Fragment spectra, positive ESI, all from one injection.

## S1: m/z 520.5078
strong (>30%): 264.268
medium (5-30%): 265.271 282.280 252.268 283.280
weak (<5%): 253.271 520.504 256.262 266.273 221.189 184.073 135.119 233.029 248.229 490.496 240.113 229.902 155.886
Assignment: Fragments are those of a ceramide. Mass fits Cer 18:1;O2/16:0, C34H67NO3, as [M+H-H2O]+. Retention time: 12.8 min.
Fragment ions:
  252.268: C17H34N+
  264.268: C18H34N+
  282.280: C18H36NO+
  520.504: precursor

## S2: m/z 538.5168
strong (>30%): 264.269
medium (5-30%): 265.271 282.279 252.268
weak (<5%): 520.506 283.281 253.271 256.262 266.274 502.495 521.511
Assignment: Level 3: Cer 18:1;O2/16:0 | C34H67NO3 | [M+H]+. Retention time: 12.8 min.
Fragment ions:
  252.268: C17H34N+
  264.269: C18H34N+
  282.279: C18H36NO+

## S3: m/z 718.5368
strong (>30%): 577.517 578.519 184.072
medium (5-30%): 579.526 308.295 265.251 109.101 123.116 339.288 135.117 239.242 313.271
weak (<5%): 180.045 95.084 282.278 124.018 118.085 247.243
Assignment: Ion formula C39H77NO8P+; adduct and structure open. Class: Glycerophospholipids. (p = 1.00). Retention time: 12.8 min.
Fragment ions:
  95.084: C7H11+
  109.101: C8H13+
  123.116: C9H15+
  135.117: C10H15+
  265.251: C18H33O+
  282.278: C18H36NO+
  308.295: C20H38NO+
  313.271: C19H37O3+
  339.288: C21H39O3+
  577.517: C37H69O4+

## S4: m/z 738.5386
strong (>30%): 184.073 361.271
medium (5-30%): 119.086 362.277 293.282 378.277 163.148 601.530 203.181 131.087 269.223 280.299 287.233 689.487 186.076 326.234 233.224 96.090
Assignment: Level 3: PC O-34:5 | C42H76NO7P | [M+H]+. Retention time: 12.8 min.
Fragment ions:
  119.086: C9H11+
  163.148: C12H19+
  269.223: C20H29+
  280.299: C19H38N+
  293.282: C20H37O+
  326.234: C18H32NO4+
  361.271: C23H37O3+
  601.530: C36H74O4P+
  689.487: C41H70O6P+ (loss of CH7NO)

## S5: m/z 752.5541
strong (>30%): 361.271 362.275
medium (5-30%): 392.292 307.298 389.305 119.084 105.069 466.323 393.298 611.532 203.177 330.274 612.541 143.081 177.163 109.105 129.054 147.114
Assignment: Ion formula C43H79NO7P+; adduct and structure open. Class: Glycerophospholipids. (p = 1.00). Retention time: 16.2 min.
Fragment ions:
  105.069: C8H9+
  119.084: C9H11+
  129.054: C6H9O3+
  177.163: C13H21+
  203.177: C15H23+
  307.298: C21H39O+
  361.271: C23H37O3+
  389.305: C25H41O3+
  612.541: C37H75NO3P+

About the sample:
Organism or sample type: Homo sapiens
MS platform: maXis
Sample: material: gastrointestinal mucosal biopsy or stool; method: organic extract, maXis
Project: Human dataset
Tags: Human, Gastrointestinal tract
Repository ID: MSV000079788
